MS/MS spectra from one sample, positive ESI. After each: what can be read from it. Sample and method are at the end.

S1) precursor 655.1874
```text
331.0814 (Intensität 100) C17H15O7+
332.0841 (Intensität 22)
333.0881 (Intensität 3)
493.0884 (Intensität 2)
493.1367 (Intensität 11)
494.1348 (Intensität 3)
655.1892 (Intensität 2) precursor
```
The ion is C29H35O17+. (p = 0.99). Retention 2.7 min.

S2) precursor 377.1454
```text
172.0869 (Intensität 16) C10H10N3+
198.0660 (Intensität 3) C11H8N3O+ loss of C6H13NO5
200.0814 (Intensität 7) C11H10N3O+ loss of C6H11NO5
216.0767 (Intensität 11)
243.0872 (Intensität 100) C12H11N4O2+ from *n1c2nc(=O)[nH]c(=O)c-2nc2cc(C)c(C)cc21
244.0900 (Intensität 14)
359.1351 (Intensität 5) C17H19N4O5+ loss of H2O
377.1448 (Intensität 37) precursor
```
Level 2: Riboflavin | C17H20N4O6 | [M+H]+ | O=c1[nH]c(=O)nc2n(CC(O)C(O)C(O)CO)c3cc(C)c(C)cc3nc1-2. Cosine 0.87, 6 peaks. Retention 3.2 min.

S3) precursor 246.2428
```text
88.0754 (Intensität 5) C4H10NO+ loss of C10H22O
106.0859 (Intensität 7) C4H12NO2+ loss of C10H20
107.0858 (Intensität 3) C8H11+ loss of C6H21NO2
202.2151 (Intensität 6)
228.2327 (Intensität 22) C14H30NO+ loss of H2O
246.2419 (Intensität 100) precursor
```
The ion is C14H32NO2+. (p = 1.00). Retention 5.0 min.
Structure candidates, most likely first: 2-[decyl(2-hydroxyethyl)amino]ethanol, CCCCCCCCCCN(CCO)CCO as [M+H]+, p=0.16; Myristic acid, CCCCCCCCCCCCCC(=O)O as [M+NH4]+, p=0.06; none of these, p=0.78

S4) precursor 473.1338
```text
92.0473 (Intensität 7)
99.0429 (Intensität 7)
108.0442 (Intensität 26) C6H6NO+
121.0509 (Intensität 10) C5H5N4+
123.1150 (Intensität 7)
134.0579 (Intensität 16)
135.0659 (Intensität 7)
156.0097 (Intensität 19) C4H4N4OS+•
156.0771 (Intensität 100) C6H10N3O2+
157.0782 (Intensität 12)
203.0565 (Intensität 9) C9H7N4O2+
216.1257 (Intensität 6)
218.0223 (Intensität 12)
252.0903 (Intensität 10) C9H18NO5S+
254.1020 (Intensität 43) C12H16NO5+
255.1078 (Intensität 12)
260.1132 (Intensität 29) C11H18NO6+
261.0668 (Intensität 9) C4H13N4O9+
270.0948 (Intensität 7) C16H16NOS+
271.0516 (Intensität 6) C5H11N4O9+
286.0944 (Intensität 6) C9H20NO7S+ loss of C9H5N3O2
287.1106 (Intensität 6)
311.0785 (Intensität 33) C11H19O8S+ loss of C7H6N4O
318.0639 (Intensität 19) C12H16NO7S+ loss of C6H9N3O2
353.0918 (Intensität 65) C14H17N4O5S+ loss of C4H8O4
354.0957 (Intensität 7)
437.1125 (Intensität 7) C18H21N4O7S+ loss of 2 H2O
473.1342 (Intensität 100) precursor
```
C18H25N4O9S+; most likely C18H24N4O9S as [M+H]+. No structure assigned. Class: Benzene and substituted derivatives. (p = 0.97). Retention 3.7 min.
Structure candidates for C18H24N4O9S [M+H]+, most likely first: COc1cc(NS(=O)(=O)c2ccc(NC3OC(CO)C(O)C(O)C3O)cc2)nc(OC)n1 (in silico), p=0.18; none of these, p=0.82

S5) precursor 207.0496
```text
68.9976 (Intensität 41) C3HO2+ loss of C4H10O5
87.0082 (Intensität 10) C3H3O3+ loss of C4H8O4
101.0227 (Intensität 90) C4H5O3+ loss of C3H6O4
105.0186 (Intensität 3)
111.0076 (Intensität 100) C5H3O3+ loss of C2H8O4
112.0097 (Intensität 4)
119.0343 (Intensität 33)
125.0213 (Intensität 8)
129.0180 (Intensität 51) C5H5O4+ loss of C2H6O3
139.0027 (Intensität 92)
140.0067 (Intensität 5)
143.0336 (Intensität 60) C6H7O4+ loss of CH2O2 + H2O
144.0388 (Intensität 6)
153.0219 (Intensität 4)
157.0115 (Intensität 4)
```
Level 3: related to the [M+H]+ ion of Citric acid, O=C(O)CC(O)(CC(=O)O)C(=O)O, with +CH2 (+14.0157 Da). That gives C7H10O7 ([M+H]+). The scaffold is a hypothesis. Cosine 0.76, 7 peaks. Retention 0.4 min.

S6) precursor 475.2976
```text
147.1192 (Intensität 5)
251.0465 (Intensität 89) C12H12O4P+
252.0509 (Intensität 13)
269.0577 (Intensität 4)
307.1084 (Intensität 100) C16H20O4P+ loss of C12H24
308.1119 (Intensität 12)
325.1169 (Intensität 3)
363.1730 (Intensität 84)
364.1753 (Intensität 29)
365.1795 (Intensität 4)
419.2349 (Intensität 10) C24H36O4P+ loss of C4H8
420.2481 (Intensität 5)
```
C28H44O4P+; most likely C28H43O4P as [M+H]+. No structure assigned. Class: Organic phosphoric acids and derivatives. (p = 0.90). Retention 8.2 min.
Structure candidates for C28H43O4P [M+H]+, most likely first: bis(2,4-ditert-butylphenyl) hydrogen phosphate, CC(C)(C)c1ccc(OP(=O)(O)Oc2ccc(C(C)(C)C)cc2C(C)(C)C)c(C(C)(C)C)c1, p=0.30; bis(2,6-ditert-butylphenyl) hydrogen phosphate, CC(C)(C)c1cccc(C(C)(C)C)c1OP(=O)(O)Oc1c(C(C)(C)C)cccc1C(C)(C)C, p=0.07; CC(C)(C)CC(C)(C)c1ccc(OP(=O)(O)Oc2ccc(C(C)(C)CC(C)(C)C)cc2)cc1, p=0.04; bis(3,5-ditert-butylphenyl) hydrogen phosphate, CC(C)(C)c1cc(OP(=O)(O)Oc2cc(C(C)(C)C)cc(C(C)(C)C)c2)cc(C(C)(C)C)c1, p=0.03; none of these, p=0.56

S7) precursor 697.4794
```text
95.0849 (Intensität 7) C7H11+
109.0997 (Intensität 6)
123.1143 (Intensität 3)
135.1159 (Intensität 4)
147.1183 (Intensität 3)
151.1489 (Intensität 3)
155.0092 (Intensität 7) C3H8O5P+
161.1302 (Intensität 3)
163.1482 (Intensität 5) C12H19+
175.1463 (Intensität 3)
245.2302 (Intensität 5)
261.2217 (Intensität 7) C18H29O+
263.2370 (Intensität 18) C18H31O+
264.2430 (Intensität 3)
335.2586 (Intensität 3)
337.2710 (Intensität 17)
338.2762 (Intensität 4)
574.4956 (Intensität 5)
575.5022 (Intensität 13) C37H67O4+ loss of C2H3O4P
576.5037 (Intensität 4)
597.4890 (Intensität 9) C39H65O4+ loss of H5O4P
598.4910 (Intensität 3)
599.5038 (Intensität 100) C39H67O4+ loss of H3PO4
600.5056 (Intensität 47)
601.5134 (Intensität 8)
603.5430 (Intensität 3)
694.4413 (Intensität 3)
695.4562 (Intensität 3)
```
C39H70O8P+; most likely C39H69O8P as [M+H]+. No structure assigned. (p = 0.96). Retention 8.3 min.

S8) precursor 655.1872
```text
331.0810 (Intensität 100) C17H15O7+
332.0855 (Intensität 24)
493.1332 (Intensität 11) C23H25O12+ loss of C6H10O5
494.1411 (Intensität 5)
```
The ion is C29H35O17+. (p = 0.99). Retention 2.5 min.

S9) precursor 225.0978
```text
99.0562 (Intensität 3)
110.0350 (Intensität 12) C4H4N3O+ loss of C5H9NO2
124.0520 (Intensität 14) C7H8O2+•
125.0576 (Intensität 39) C5H7N3O+•
131.0009 (Intensität 4)
138.0307 (Intensität 4)
139.0737 (Intensität 5)
140.0783 (Intensität 8)
151.0589 (Intensität 4)
152.0451 (Intensität 13) C6H6N3O2+ loss of C3H7NO
153.0532 (Intensität 45) C6H7N3O2+•
154.0613 (Intensität 4) C6H8N3O2+ loss of C3H5NO
157.0380 (Intensität 4)
165.0770 (Intensität 83) C7H9N4O+ loss of C2H4O2
166.0847 (Intensität 26) C7H10N4O+•
167.0382 (Intensität 4)
167.0788 (Intensität 3)
168.0763 (Intensität 10) C7H10N3O2+ loss of C2H3NO
195.0519 (Intensität 36)
209.0646 (Intensität 9)
210.0738 (Intensität 100) C8H10N4O3+•
211.0756 (Intensität 4)
225.0980 (Intensität 82) precursor
```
C9H13N4O3+; most likely C9H12N4O3 as [M+H]+. No structure assigned. (p = 0.98). Retention 3.7 min.
Structure candidates for C9H12N4O3 [M+H]+, most likely first: 8-methoxy-1,3,7-trimethylpurine-2,6-dione, COc1nc2c(c(=O)n(C)c(=O)n2C)n1C, p=0.18; Theacrine, Cn1c(=O)c2c(n(C)c1=O)n(C)c(=O)n2C, p=0.12; 8-methoxy-1,3,9-trimethylpurine-2,6-dione, COc1nc2c(=O)n(C)c(=O)n(C)c2n1C, p=0.05; Methylliberine, COc1nc2c(c(=O)n1C)n(C)c(=O)n2C, p=0.04; none of these, p=0.61

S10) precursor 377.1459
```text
97.0285 (Intensität 3)
172.0865 (Intensität 17) C10H10N3+
173.0895 (Intensität 3)
187.0853 (Intensität 4) C11H11N2O+ loss of C6H10N2O5
188.0832 (Intensität 2)
198.0664 (Intensität 4)
200.0806 (Intensität 4)
213.0919 (Intensität 3)
214.0947 (Intensität 3)
216.0764 (Intensität 9) C11H10N3O2+ loss of C6H11NO4
217.0829 (Intensität 3)
243.0871 (Intensität 100) C12H11N4O2+ loss of C5H10O4
244.0915 (Intensität 16)
245.0966 (Intensität 3)
259.0815 (Intensität 4) C12H11N4O3+ loss of C5H10O3
284.0891 (Intensität 4)
285.0970 (Intensität 4) C14H13N4O3+ loss of C3H8O3
332.1247 (Intensität 3)
357.1183 (Intensität 7)
358.1199 (Intensität 2)
359.1402 (Intensität 4)
375.1281 (Intensität 28)
377.1448 (Intensität 19) precursor
```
The ion is C17H21N4O6+. (p = 1.00). Retention 3.3 min.

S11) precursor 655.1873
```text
331.0810 (Intensität 100) C17H15O7+
332.0840 (Intensität 20)
333.0875 (Intensität 3)
493.1355 (Intensität 12)
494.1354 (Intensität 3)
655.1870 (Intensität 2) precursor
```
The ion is C29H35O17+. (p = 0.99). Retention 2.8 min.

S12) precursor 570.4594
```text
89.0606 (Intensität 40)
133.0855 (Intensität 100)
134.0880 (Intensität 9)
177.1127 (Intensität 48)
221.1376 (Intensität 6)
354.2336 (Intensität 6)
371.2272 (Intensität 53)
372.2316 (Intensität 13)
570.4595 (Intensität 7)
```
Unassigned. Retention 8.1 min.

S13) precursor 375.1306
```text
97.0281 (Intensität 2)
172.0867 (Intensität 13) C10H10N3+
175.0858 (Intensität 2)
184.0857 (Intensität 4)
198.0663 (Intensität 4) C11H8N3O+ loss of C6H11NO5
200.0818 (Intensität 5) C11H10N3O+ loss of C6H9NO5
213.0887 (Intensität 7)
214.0979 (Intensität 5) C12H12N3O+ loss of C5H7NO5
216.0764 (Intensität 9) C11H10N3O2+ loss of C6H9NO4
226.0972 (Intensität 4)
243.0876 (Intensität 100) C12H11N4O2+ loss of C5H8O4
244.0899 (Intensität 14)
257.0990 (Intensität 2)
258.0931 (Intensität 2)
283.0814 (Intensität 2)
285.0988 (Intensität 7)
297.0952 (Intensität 3)
339.1041 (Intensität 3)
357.1185 (Intensität 28) C17H17N4O5+ loss of H2O
358.1233 (Intensität 3)
375.1302 (Intensität 35) precursor
```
C17H19N4O6+; most likely C17H18N4O6 as [M+H]+. No structure assigned. (p = 0.95). Retention 3.3 min.
Structure candidates for C17H18N4O6 [M+H]+, most likely first: Cc1cc2nc3c(=O)[nH]c(=O)nc-3n(CC(O)C(O)C(=O)CO)c2cc1C, p=0.27; Cc1cc2nc3c(=O)[nH]c(=O)nc-3n(CC3OC(O)C(O)C3O)c2cc1C, p=0.06; none of these, p=0.67

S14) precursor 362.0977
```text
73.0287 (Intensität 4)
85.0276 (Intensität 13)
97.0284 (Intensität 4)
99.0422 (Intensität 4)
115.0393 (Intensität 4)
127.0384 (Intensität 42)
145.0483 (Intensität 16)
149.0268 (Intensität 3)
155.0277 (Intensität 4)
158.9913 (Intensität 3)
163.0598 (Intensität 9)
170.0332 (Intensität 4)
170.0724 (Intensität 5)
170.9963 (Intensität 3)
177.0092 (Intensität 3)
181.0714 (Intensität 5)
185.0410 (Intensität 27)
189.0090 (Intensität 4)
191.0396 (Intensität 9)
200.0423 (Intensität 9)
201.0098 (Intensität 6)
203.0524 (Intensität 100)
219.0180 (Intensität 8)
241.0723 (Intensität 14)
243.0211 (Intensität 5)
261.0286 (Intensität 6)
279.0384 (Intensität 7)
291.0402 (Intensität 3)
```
Unknown. Retention 0.6 min.

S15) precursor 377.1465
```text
172.0865 (Intensität 11) C10H10N3+
198.0663 (Intensität 4) C11H8N3O+ loss of C6H13NO5
200.0811 (Intensität 5) C11H10N3O+ loss of C6H11NO5
216.0752 (Intensität 10)
243.0352 (Intensität 3)
243.0868 (Intensität 100)
244.0912 (Intensität 12)
245.0912 (Intensität 2)
359.1337 (Intensität 2) C17H19N4O5+ loss of H2O
377.1458 (Intensität 46) precursor
```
C17H20N4O6, seen as [M+H]+. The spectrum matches Riboflavin, C(C(O)C(O)C(O)CO)n1c2nc(=O)[nH]c(=O)c-2nc2cc(C)c(C)cc21 (MSI level 2). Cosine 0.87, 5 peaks. Retention 3.2 min.

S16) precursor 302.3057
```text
88.0764 (Intensität 7)
106.0867 (Intensität 4)
284.2944 (Intensität 18) C18H38NO+ loss of H2O
302.3056 (Intensität 100) precursor
```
The ion is C18H40NO2+. (p = 1.00). Retention 6.4 min.

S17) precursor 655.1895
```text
331.0811 (Intensität 100) C17H15O7+
332.0836 (Intensität 21)
333.0899 (Intensität 3)
493.1325 (Intensität 11) C23H25O12+ loss of C6H10O5
494.1394 (Intensität 3)
```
The ion is C29H35O17+. (p = 0.99). Retention 2.6 min.

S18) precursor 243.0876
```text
103.0535 (Intensität 4) C8H7+ loss of C4H4N4O2
118.0637 (Intensität 4)
130.0655 (Intensität 10) C9H8N+ loss of C3H3N3O2
145.0760 (Intensität 17) C9H9N2+ loss of C3H2N2O2
157.0641 (Intensität 4)
170.0707 (Intensität 25) C10H8N3+ loss of C2H3NO2
171.0740 (Intensität 4)
172.0867 (Intensität 100) C10H10N3+ loss of C2HNO2
173.0899 (Intensität 10)
190.0971 (Intensität 7)
197.0817 (Intensität 4) C11H9N4+ loss of CH2O2
198.0658 (Intensität 79) C11H8N3O+ loss of CH3NO
199.0688 (Intensität 10)
200.0801 (Intensität 11)
216.0766 (Intensität 78) C11H10N3O2+ loss of HCN
217.0794 (Intensität 6)
225.0769 (Intensität 2)
243.0876 (Intensität 75) precursor
```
Putatively lumichrome (C12H10N4O2, [M+H]+): Cc1cc2nc3nc(O)nc(O)c3nc2cc1C. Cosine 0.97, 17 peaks. Retention 4.0 min.

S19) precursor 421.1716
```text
131.0029 (Intensität 2)
216.1141 (Intensität 8)
217.1177 (Intensität 2)
241.0724 (Intensität 15) C12H9N4O2+ loss of C7H16O5
242.0808 (Intensität 4) C14H12NO3+ loss of C5H13N3O4
243.0853 (Intensität 4) C11H15O6+ loss of C8H10N4O
244.0930 (Intensität 4)
260.1038 (Intensität 8)
287.1140 (Intensität 100) C14H15N4O3+ loss of C5H10O4
288.1161 (Intensität 19)
403.1633 (Intensität 5)
421.1714 (Intensität 54) precursor
```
C19H25N4O7+; most likely C19H24N4O7 as [M+H]+. No structure assigned. (p = 0.94). Retention 3.5 min.
Structure candidates for C19H24N4O7 [M+H]+, most likely first: Cc1cc2nc3c(=O)[nH]c(=O)nc-3n(CC(O)C(O)C(O)CO)c2cc1CCCO (in silico), p=0.08; Cc1cc2nc3c(=O)n(C(C)O)c(=O)nc-3n(CC(O)C(O)C(O)CO)c2cc1C, p=0.04; none of these, p=0.88

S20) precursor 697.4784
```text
81.0689 (Intensität 5) C6H9+
95.0848 (Intensität 9) C7H11+
98.9858 (Intensität 3)
109.1021 (Intensität 4)
121.1027 (Intensität 6)
123.1167 (Intensität 5) C9H15+
135.1175 (Intensität 5) C10H15+
147.1168 (Intensität 5) C11H15+
151.1365 (Intensität 3)
161.1313 (Intensität 4)
163.1484 (Intensität 5) C12H19+
173.0220 (Intensität 5)
261.2214 (Intensität 4) C18H29O+
263.2373 (Intensität 26) C18H31O+
264.2426 (Intensität 6)
337.2705 (Intensität 15)
338.2762 (Intensität 4)
339.2790 (Intensität 5)
365.1003 (Intensität 6)
561.4848 (Intensität 5) C36H65O4+ loss of C3H5O4P
575.4990 (Intensität 11)
576.5049 (Intensität 4)
597.4880 (Intensität 11) C39H65O4+ loss of H5O4P
599.5004 (Intensität 100) C39H67O4+ loss of H3PO4
600.5069 (Intensität 59)
601.5153 (Intensität 14) C39H69O4+ loss of HO4P
694.4595 (Intensität 3)
695.4710 (Intensität 5)
```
C39H70O8P+; most likely C39H69O8P as [M+H]+. No structure assigned. Class: Glycerophospholipids. (p = 0.95). Retention 7.8 min.

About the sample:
Source given for the study: food metagenome
Acquired on: maXis
Study design: A survey of commercially available and homemade beverages (beer, wine, spirits, coffee, tea, milk, juices, soda, kombucha) profiled by untargeted LC-MS/MS for a global foodomics reference. Samples are different beverage types without designed replicates or interventions.
Beverage category: soda
Material: Monster (probably)
Extract: ethanol extraction
Method: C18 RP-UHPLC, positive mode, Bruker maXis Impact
Dataset: GFOP beverage
Tags: food, beverage
